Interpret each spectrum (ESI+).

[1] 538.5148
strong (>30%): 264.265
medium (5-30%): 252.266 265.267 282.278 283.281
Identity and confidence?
Assigned ions: 264.265 C18H34N+, 252.266 C17H34N+. C34H67NO3, seen as [M+H]+: Cer 18:1;O2/16:0. Eluted at 9.5 min.

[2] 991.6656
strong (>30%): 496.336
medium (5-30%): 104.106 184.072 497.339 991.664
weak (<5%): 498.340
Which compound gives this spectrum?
Peaks explained: 496.336 C31H46NO4+, 184.072 C5H15NO4P+, 104.106 C5H14NO+. Ion formula C48H101N2O14P2+; adduct and structure open. Class: Glycerophospholipids. Eluted at 6.2 min.

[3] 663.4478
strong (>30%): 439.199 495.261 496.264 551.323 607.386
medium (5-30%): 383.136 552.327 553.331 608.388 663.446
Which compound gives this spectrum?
Assigned ions: 551.323 C34H48O4P+, 495.261 C30H40O4P+. Ion formula C42H64O4P+; adduct and structure open. Class: Organic phosphoric acids and derivatives. Eluted at 10.4 min.

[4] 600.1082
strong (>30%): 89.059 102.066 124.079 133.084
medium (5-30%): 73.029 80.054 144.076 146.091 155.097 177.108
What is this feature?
Level 4: C22H20F3N7O8S | [M+H]+. Eluted at 4.6 min.

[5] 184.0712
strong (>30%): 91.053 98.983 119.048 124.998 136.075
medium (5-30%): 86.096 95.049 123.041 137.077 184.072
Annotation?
Peaks explained: 124.998 C2H6O4P+, 98.983 H4O4P+, 86.096 C5H12N+. Ion formula C5H15NO4P+; adduct and structure open. Eluted at 0.3 min.

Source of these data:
Species: Homo sapiens
MS platform: impact
Sample: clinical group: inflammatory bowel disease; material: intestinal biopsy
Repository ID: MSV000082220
